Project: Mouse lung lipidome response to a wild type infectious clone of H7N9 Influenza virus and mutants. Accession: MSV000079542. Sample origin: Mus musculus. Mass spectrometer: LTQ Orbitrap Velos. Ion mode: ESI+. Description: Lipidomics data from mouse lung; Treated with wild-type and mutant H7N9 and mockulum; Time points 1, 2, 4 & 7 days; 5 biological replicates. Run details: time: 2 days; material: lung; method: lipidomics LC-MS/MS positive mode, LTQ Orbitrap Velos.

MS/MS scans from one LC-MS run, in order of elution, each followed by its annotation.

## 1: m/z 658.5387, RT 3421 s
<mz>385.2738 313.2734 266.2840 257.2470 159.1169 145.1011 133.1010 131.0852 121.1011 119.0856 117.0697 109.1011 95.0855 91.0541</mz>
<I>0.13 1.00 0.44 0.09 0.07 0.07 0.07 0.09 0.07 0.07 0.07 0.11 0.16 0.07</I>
Ion formula C41H72NO5+; adduct and structure open. (p = 1.00).
Fragment ions: 91.0541 C7H7+; 95.0855 C7H11+; 109.1011 C8H13+; 117.0697 C9H9+; 119.0856 C9H11+; 121.1011 C9H13+; 131.0852 C10H11+; 133.1010 C10H13+; 145.1011 C11H13+; 159.1169 C12H15+; 257.2470 C16H33O2+; 266.2840 C18H36N+; 313.2734 C19H37O3+; 385.2738 C25H37O3+

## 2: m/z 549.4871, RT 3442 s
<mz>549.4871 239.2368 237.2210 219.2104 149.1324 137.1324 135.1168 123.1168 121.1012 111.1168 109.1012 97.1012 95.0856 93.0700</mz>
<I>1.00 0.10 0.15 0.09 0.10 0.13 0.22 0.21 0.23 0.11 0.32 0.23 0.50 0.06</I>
Ion formula C35H65O4+; adduct and structure open. Likely class: Glycerolipids. (p = 0.99).
Fragment ions: 93.0700 C7H9+; 95.0856 C7H11+; 97.1012 C7H13+; 109.1012 C8H13+; 111.1168 C8H15+; 121.1012 C9H13+; 123.1168 C9H15+; 135.1168 C10H15+; 137.1324 C10H17+; 149.1324 C11H17+; 219.2104 C16H27+; 237.2210 C16H29O+; 239.2368 C16H31O+; 549.4871 C35H65O4+ (precursor)

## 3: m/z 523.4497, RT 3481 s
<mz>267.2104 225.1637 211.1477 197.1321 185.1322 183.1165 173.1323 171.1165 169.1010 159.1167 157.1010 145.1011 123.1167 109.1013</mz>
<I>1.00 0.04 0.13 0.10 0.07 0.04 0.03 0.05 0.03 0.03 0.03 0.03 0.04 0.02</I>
Ion formula C36H59O2+; adduct and structure open. (p = 0.96).
Fragment ions: 123.1167 C9H15+; 171.1165 C13H15+; 183.1165 C14H15+; 185.1322 C14H17+; 197.1321 C15H17+; 211.1477 C16H19+; 267.2104 C20H27+

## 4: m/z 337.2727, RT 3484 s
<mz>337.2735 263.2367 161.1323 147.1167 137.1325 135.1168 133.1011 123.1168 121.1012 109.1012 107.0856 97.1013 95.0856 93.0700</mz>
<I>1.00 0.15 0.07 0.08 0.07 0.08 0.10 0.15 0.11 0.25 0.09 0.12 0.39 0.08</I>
Ion formula C21H37O3+; adduct and structure open. (p = 1.00).
Fragment ions: 93.0700 C7H9+; 95.0856 C7H11+; 97.1013 C7H13+; 107.0856 C8H11+; 109.1012 C8H13+; 121.1012 C9H13+; 123.1168 C9H15+; 133.1011 C10H13+; 135.1168 C10H15+; 137.1325 C10H17+; 147.1167 C11H15+; 161.1323 C12H17+; 263.2367 C18H31O+ (loss of C3H6O2); 337.2735 C21H37O3+ (precursor)

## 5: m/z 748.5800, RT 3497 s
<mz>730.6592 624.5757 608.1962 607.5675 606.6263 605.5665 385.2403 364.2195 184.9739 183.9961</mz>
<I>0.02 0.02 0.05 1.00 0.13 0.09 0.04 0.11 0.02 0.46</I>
Level 3: PE 36:0 | C41H82NO8P | [M+H]+.
Fragment ions: 607.5675 C39H75O4+

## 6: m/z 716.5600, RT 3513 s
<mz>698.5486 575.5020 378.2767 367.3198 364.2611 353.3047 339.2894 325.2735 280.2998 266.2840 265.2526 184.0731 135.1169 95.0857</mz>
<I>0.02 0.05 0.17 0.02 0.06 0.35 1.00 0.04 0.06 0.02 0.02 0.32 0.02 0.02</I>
Likely formula C40H78NO7P ([M+H]+, ion C40H79NO7P+). (p = 0.99).
Fragment ions: 184.0731 C5H15NO4P+; 280.2998 C19H38N+; 339.2894 C21H39O3+; 353.3047 C22H41O3+; 364.2611 C18H39NO4P+; 378.2767 C19H41NO4P+; 575.5020 C37H67O4+

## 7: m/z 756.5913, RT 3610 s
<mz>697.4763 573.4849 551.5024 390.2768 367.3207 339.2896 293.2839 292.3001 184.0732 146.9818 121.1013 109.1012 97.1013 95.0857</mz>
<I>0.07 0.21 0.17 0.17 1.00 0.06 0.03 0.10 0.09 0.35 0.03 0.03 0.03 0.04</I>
Ion formula C43H83NO7P+; adduct and structure open. (p = 0.99).
Fragment ions: 95.0857 C7H11+; 184.0732 C5H15NO4P+; 292.3001 C20H38N+; 339.2896 C21H39O3+; 367.3207 C23H43O3+; 390.2768 C20H41NO4P+; 551.5024 C35H67O4+; 573.4849 C37H65O4+

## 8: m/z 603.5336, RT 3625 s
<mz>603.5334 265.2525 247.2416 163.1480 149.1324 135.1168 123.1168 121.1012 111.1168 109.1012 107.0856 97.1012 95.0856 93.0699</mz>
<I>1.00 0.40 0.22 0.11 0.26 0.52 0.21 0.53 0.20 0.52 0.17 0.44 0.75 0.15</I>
Ion formula C39H71O4+; adduct and structure open. (p = 1.00).
Fragment ions: 93.0699 C7H9+; 95.0856 C7H11+; 97.1012 C7H13+; 107.0856 C8H11+; 109.1012 C8H13+; 111.1168 C8H15+; 121.1012 C9H13+; 123.1168 C9H15+; 135.1168 C10H15+; 149.1324 C11H17+; 163.1480 C12H19+; 247.2416 C18H31+; 265.2525 C18H33O+; 603.5334 C39H71O4+ (precursor)

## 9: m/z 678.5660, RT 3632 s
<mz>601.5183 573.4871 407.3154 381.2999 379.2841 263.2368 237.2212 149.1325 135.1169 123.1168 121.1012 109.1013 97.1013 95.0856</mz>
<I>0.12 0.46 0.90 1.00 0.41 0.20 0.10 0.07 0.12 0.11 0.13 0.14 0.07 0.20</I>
Ion formula probably C41H76NO6+.
Fragment ions: 95.0856 C7H11+; 97.1013 C7H13+; 109.1013 C8H13+; 121.1012 C9H13+; 123.1168 C9H15+; 135.1169 C10H15+; 149.1325 C11H17+; 237.2212 C16H29O+; 263.2368 C18H31O+; 379.2841 C23H39O4+; 381.2999 C23H41O4+; 407.3154 C25H43O4+; 573.4871 C37H65O4+; 601.5183 C39H69O4+ (loss of C2H7NO2)

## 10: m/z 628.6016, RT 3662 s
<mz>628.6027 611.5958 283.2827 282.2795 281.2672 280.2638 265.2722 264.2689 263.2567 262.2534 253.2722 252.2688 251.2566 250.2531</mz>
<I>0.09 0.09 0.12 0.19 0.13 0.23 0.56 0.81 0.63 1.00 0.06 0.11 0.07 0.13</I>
ceramide; Cer 42:3;O2; C42H79NO3; [M+H-H2O]+.
Fragment ions: 250.2531 C17H32N+; 252.2688 C17H34N+; 262.2534 C18H32N+; 264.2689 C18H34N+; 280.2638 C18H34NO+; 282.2795 C18H36NO+; 628.6027 C42H78NO2+ (precursor)

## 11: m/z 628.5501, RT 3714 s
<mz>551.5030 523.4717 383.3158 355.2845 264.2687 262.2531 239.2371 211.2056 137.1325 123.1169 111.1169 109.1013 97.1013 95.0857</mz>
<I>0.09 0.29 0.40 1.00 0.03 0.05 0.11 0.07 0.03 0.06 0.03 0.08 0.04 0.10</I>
Likely formula C37H70O6 ([M+NH4]+, ion C37H74NO6+). (p = 0.97).
Fragment ions: 95.0857 C7H11+; 109.1013 C8H13+; 123.1169 C9H15+; 211.2056 C14H27O+; 239.2371 C16H31O+; 262.2531 C18H32N+; 355.2845 C21H39O4+; 383.3158 C23H43O4+; 523.4717 C33H63O4+; 551.5030 C35H67O4+ (loss of C2H7NO2)

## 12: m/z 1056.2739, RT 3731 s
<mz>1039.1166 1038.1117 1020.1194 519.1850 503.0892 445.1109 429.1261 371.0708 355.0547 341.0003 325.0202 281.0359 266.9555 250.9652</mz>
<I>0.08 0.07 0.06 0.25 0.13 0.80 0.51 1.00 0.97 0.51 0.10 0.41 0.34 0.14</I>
No confident match or formula.

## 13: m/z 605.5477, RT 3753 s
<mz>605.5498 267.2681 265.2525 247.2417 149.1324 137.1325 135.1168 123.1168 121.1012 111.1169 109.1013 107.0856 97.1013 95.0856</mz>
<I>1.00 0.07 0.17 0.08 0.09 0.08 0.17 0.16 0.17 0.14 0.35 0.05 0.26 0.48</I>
Ion formula C39H73O4+; adduct and structure open. (p = 0.96).
Fragment ions: 95.0856 C7H11+; 97.1013 C7H13+; 107.0856 C8H11+; 109.1013 C8H13+; 111.1169 C8H15+; 121.1012 C9H13+; 123.1168 C9H15+; 135.1168 C10H15+; 137.1325 C10H17+; 149.1324 C11H17+; 247.2417 C18H31+; 265.2525 C18H33O+; 267.2681 C18H35O+; 605.5498 C39H73O4+ (precursor)

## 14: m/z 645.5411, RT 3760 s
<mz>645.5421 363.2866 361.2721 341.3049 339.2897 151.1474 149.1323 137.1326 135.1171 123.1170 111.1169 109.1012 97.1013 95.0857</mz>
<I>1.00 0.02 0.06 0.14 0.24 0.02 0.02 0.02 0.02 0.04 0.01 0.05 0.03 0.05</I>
Likely formula C39H74O5 ([M+Na]+, ion C39H74NaO5+). Likely class: Glycerolipids. (p = 0.98).
Fragment ions: 95.0857 C7H11+; 97.1013 C7H13+; 109.1012 C8H13+; 111.1169 C8H15+; 123.1170 C9H15+; 135.1171 C10H15+; 137.1326 C10H17+; 149.1323 C11H17+; 151.1474 C11H19+; 339.2897 C21H39O3+; 341.3049 C21H41O3+; 361.2721 C21H38NaO3+; 363.2866 C21H40NaO3+; 645.5421 C39H74NaO5+ (precursor)

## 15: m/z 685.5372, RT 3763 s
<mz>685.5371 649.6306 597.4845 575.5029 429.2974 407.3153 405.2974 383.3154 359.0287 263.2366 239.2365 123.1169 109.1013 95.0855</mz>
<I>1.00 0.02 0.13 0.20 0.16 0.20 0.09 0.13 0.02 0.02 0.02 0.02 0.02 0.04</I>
Likely formula C41H74O6 ([M+Na]+, ion C41H74NaO6+). Likely class: Glycerolipids. (p = 0.98).
Fragment ions: 95.0855 C7H11+; 109.1013 C8H13+; 123.1169 C9H15+; 239.2365 C16H31O+; 263.2366 C18H31O+; 383.3154 C23H43O4+; 405.2974 C23H42NaO4+; 407.3153 C25H43O4+; 429.2974 C25H42NaO4+; 597.4845 C37H66NaO4+ (loss of C4H8O2); 685.5371 C41H74NaO6+ (precursor)

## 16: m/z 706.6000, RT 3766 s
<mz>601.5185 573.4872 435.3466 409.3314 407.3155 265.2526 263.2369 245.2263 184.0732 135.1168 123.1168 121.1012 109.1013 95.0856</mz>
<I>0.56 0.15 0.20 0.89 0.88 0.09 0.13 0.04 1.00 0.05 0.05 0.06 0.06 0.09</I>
Level 3: TG 40:3 | C43H76O6 | [M+NH4]+.
Fragment ions: 95.0856 C7H11+; 109.1013 C8H13+; 121.1012 C9H13+; 123.1168 C9H15+; 135.1168 C10H15+; 245.2263 C18H29+; 263.2369 C18H31O+; 265.2526 C18H33O+; 407.3155 C25H43O4+; 409.3314 C25H45O4+; 435.3466 C27H47O4+; 573.4872 C37H65O4+; 601.5185 C39H69O4+

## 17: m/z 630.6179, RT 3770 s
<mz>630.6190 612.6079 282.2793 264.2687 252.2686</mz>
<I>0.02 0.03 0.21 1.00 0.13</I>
Likely formula C42H81NO3 ([M+H-H2O]+, ion C42H80NO2+). (p = 1.00).
Fragment ions: 252.2686 C17H34N+; 264.2687 C18H34N+; 282.2793 C18H36NO+; 630.6190 C42H80NO2+ (precursor)

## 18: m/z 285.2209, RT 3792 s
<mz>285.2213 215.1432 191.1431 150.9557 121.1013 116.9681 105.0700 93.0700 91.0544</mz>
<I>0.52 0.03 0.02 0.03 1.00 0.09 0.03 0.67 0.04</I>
Ion formula C20H29O+; adduct and structure open. (p = 0.99).
Fragment ions: 91.0544 C7H7+; 93.0700 C7H9+; 121.1013 C9H13+; 285.2213 C20H29O+ (precursor)

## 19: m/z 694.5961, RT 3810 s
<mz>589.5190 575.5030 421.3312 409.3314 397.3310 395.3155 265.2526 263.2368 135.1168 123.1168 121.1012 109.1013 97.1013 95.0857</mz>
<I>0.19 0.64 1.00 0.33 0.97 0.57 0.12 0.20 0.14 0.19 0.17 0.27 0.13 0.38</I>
Level 3: TG 39:2 | C42H76O6 | [M+NH4]+. Only the total of carbons and double bonds is known.
Fragment ions: 95.0857 C7H11+; 97.1013 C7H13+; 109.1013 C8H13+; 121.1012 C9H13+; 123.1168 C9H15+; 135.1168 C10H15+; 263.2368 C18H31O+; 265.2526 C18H33O+; 395.3155 C24H43O4+; 397.3310 C24H45O4+; 409.3314 C25H45O4+; 421.3312 C26H45O4+; 575.5030 C37H67O4+; 589.5190 C38H69O4+

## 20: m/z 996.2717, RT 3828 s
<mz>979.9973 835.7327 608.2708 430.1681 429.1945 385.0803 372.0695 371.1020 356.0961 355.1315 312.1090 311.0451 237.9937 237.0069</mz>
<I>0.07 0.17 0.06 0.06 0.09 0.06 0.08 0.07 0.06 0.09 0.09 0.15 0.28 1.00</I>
Unknown.
